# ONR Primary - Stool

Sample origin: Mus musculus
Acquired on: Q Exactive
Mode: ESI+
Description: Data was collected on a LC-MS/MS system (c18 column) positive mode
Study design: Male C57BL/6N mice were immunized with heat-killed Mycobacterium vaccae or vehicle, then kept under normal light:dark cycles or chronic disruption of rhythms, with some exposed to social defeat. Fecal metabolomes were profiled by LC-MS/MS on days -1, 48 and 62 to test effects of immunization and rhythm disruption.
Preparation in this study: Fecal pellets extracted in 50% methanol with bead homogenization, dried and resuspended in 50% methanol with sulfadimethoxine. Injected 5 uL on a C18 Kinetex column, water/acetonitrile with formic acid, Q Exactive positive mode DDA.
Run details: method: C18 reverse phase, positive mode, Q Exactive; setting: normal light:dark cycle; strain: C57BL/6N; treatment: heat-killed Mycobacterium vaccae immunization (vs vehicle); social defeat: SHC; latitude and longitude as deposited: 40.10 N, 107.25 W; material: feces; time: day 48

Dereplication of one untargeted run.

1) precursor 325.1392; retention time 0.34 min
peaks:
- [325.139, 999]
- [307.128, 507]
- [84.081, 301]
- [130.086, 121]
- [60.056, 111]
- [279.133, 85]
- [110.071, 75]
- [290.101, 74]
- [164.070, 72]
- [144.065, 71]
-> Main product ions: 307.128 C15H19N2O5+, 84.081 C5H10N+. The ion is C15H21N2O6+.
Chance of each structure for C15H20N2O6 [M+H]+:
NC(CCCCNC1=CC(=O)C(=O)C=C1CCC(=O)O)C(=O)O: 10%
something else: 90%

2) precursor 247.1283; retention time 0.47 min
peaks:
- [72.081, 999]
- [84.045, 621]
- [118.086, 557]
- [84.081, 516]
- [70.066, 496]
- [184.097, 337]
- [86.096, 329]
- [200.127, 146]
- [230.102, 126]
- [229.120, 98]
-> Assigned ions: 184.097 C9H14NO3+, 118.086 C5H12NO2+, 84.081 C5H10N+, 84.045 C4H6NO+, 72.081 C4H10N+, 70.066 C4H8N+. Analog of Gamma-Glutamylalanine (CC(NC(=O)CCC(N)C(=O)O)C(=O)O); mass difference +28.0313, +C2H4. Formula C10H18N2O5, [M+H]+. The formula is firmer than the structure.

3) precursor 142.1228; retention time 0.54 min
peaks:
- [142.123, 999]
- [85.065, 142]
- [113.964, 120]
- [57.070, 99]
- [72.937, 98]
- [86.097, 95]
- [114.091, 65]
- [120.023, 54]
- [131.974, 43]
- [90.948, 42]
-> Main product ions: 114.091 C6H12NO+, 86.097 C5H12N+, 85.065 C5H9O+, 57.070 C4H9+. The ion is C8H16NO+.

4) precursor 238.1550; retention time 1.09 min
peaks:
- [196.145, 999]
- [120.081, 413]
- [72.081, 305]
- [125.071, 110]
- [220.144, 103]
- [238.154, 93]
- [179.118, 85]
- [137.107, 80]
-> Peaks explained: 220.144 C12H18N3O+, 196.145 C10H18N3O+, 179.118 C10H15N2O+, 125.071 C6H9N2O+, 120.081 C8H10N+, 72.081 C4H10N+. Best ion formula, uncertain: C12H20N3O2+.

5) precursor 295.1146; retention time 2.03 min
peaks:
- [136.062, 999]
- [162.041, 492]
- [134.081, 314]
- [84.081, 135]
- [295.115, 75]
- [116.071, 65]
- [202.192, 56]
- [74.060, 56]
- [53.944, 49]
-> Assigned ions: 162.041 C6H4N5O+, 136.062 C5H6N5+, 134.081 C5H12NO3+, 116.071 C5H10NO2+, 84.081 C5H10N+, 74.060 C3H8NO+. Ion C11H15N6O4+, likely [M+H]+ of C11H14N6O4; structure open.
Chance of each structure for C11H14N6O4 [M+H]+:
COC(=O)C(NC(=O)Nc1ncnc2nc[nH]c12)C(C)O (in silico): 21%
something else: 79%

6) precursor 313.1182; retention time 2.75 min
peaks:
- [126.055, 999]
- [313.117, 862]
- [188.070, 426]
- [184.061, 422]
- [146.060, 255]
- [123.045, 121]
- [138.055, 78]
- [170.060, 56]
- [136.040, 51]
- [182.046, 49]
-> Main product ions: 188.070 C11H10NO2+, 184.061 C8H10NO4+, 146.060 C9H8NO+, 138.055 C7H8NO2+, 126.055 C6H8NO2+, 123.045 C7H7O2+. Ion C17H17N2O4+, likely [M+H]+ of C17H16N2O4; structure open.
Chance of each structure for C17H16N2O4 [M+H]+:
Calipyridone C, Cc1cc(O)cc(=O)n1C(Cc1c[nH]c2ccccc12)C(=O)O: 50%
2-(2,6-dihydroxyanilino)-3-(1H-indol-3-yl)propanoic acid, O=C(O)C(Cc1c[nH]c2ccccc12)Nc1c(O)cccc1O: 3%
something else: 47%

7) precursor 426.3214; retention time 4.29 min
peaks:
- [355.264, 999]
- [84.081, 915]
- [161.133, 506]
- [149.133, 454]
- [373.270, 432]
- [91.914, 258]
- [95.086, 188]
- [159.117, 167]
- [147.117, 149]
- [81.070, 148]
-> Peaks explained: 355.264 C24H35O2+, 161.133 C12H17+, 149.133 C11H17+. The ion is C24H44NO5+. Likely class: Steroids and steroid derivatives.

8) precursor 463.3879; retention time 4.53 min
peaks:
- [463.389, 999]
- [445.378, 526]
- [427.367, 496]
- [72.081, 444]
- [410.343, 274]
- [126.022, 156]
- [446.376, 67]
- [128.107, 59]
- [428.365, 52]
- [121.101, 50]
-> Assigned ions: 445.378 C28H49N2O2+, 427.367 C28H47N2O+, 410.343 C28H44NO+, 72.081 C4H10N+. Ion C28H51N2O3+, likely [M+H]+ of C28H50N2O3; structure open. Likely class: Steroids and steroid derivatives.

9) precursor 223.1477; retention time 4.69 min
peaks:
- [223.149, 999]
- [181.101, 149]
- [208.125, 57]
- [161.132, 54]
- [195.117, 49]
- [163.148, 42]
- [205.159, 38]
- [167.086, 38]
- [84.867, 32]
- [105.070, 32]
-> Assigned ions: 195.117 C15H15+, 181.101 C14H13+, 167.086 C13H11+, 105.070 C8H9+. Best ion formula, uncertain: C17H19+.

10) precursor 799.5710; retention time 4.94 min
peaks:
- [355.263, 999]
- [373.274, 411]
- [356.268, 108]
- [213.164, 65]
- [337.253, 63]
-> The ion is C48H79O9+. Another ion of the same compound would help confirm this.

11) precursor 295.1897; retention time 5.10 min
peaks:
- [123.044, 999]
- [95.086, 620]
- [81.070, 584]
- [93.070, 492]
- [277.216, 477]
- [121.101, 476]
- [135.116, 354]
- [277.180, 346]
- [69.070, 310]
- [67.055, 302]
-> Fragments: 123.044 C7H7O2+, 95.086 C7H11+. Ion C17H27O4+, likely [M+H]+ of C17H26O4; structure open.
Chance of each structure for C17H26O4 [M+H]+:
O=C(O)CCCCCCCCCCc1cc(O)cc(O)c1 (in silico): 12%
11-(3,4-dihydroxyphenyl)undecanoic acid, O=C(O)CCCCCCCCCCc1ccc(O)c(O)c1: 4%
1-(3,5-dihydroxyphenyl)nonan-2-yl acetate, CCCCCCCC(Cc1cc(O)cc(O)c1)OC(C)=O: 3%
something else: 81%

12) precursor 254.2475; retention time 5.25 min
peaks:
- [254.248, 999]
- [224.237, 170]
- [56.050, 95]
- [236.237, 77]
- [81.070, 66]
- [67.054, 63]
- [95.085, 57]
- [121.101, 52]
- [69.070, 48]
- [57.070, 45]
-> Peaks explained: 236.237 C16H30N+, 224.237 C15H30N+, 81.070 C6H9+, 56.050 C3H6N+. The ion is C16H32NO+.

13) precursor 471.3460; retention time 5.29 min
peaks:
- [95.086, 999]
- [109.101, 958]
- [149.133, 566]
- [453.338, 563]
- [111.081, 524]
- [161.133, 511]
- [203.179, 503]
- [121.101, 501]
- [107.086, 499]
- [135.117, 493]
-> Fragment formulas: 453.338 C30H45O3+, 161.133 C12H17+, 149.133 C11H17+, 111.081 C7H11O+, 109.101 C8H13+, 95.086 C7H11+. The ion is C30H47O4+.

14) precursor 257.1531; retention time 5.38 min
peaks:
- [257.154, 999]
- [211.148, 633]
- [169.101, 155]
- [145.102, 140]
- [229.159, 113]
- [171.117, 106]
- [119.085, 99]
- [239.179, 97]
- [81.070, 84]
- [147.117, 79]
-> Peaks explained: 229.159 C16H21O+, 211.148 C16H19+, 171.117 C13H15+, 169.101 C13H13+, 145.102 C11H13+, 119.085 C9H11+. The ion is C17H21O2+.

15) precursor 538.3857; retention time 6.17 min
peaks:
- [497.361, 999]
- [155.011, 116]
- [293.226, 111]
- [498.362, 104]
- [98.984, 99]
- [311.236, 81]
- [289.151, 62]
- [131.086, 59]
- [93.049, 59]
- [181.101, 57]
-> Peaks explained: 497.361 C25H54O7P+, 311.236 C15H36O4P+, 293.226 C22H29+, 155.011 C3H8O5P+, 131.086 C10H11+, 98.984 H4O4P+. The ion is C27H57NO7P+. Likely class: Glycerophospholipids.

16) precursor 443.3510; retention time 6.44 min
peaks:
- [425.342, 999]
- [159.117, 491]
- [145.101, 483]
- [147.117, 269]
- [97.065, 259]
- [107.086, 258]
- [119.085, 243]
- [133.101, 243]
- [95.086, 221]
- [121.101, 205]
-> Main product ions: 425.342 C29H45O2+, 159.117 C12H15+, 145.101 C11H13+. The ion is C29H47O3+. Likely class: Steroids and steroid derivatives.

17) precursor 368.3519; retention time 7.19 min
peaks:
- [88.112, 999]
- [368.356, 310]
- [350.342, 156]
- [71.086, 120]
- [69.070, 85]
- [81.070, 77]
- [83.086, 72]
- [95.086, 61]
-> Assigned ions: 350.342 C23H44NO+, 88.112 C5H14N+, 71.086 C5H11+. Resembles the [M+H]+ spectrum of 3-hydroxyoctadecanoyl amylamine (CCCCCCCCCCCCCCCC(O)CC(=O)NCCCCC, m/z 370.3680); the precursor differs by -H2. So [M+H]+ of C23H45NO2. The link is tentative.

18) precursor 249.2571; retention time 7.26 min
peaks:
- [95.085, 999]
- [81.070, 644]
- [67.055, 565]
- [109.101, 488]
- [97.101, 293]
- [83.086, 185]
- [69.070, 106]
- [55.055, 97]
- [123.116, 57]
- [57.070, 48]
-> Peaks explained: 95.085 C7H11+, 81.070 C6H9+. The ion is C18H33+.

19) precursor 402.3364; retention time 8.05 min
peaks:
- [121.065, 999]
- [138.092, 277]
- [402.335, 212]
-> Peaks explained: 138.092 C8H12NO+, 121.065 C8H9O+. The ion is C26H44NO2+. Likely class: Phenols.
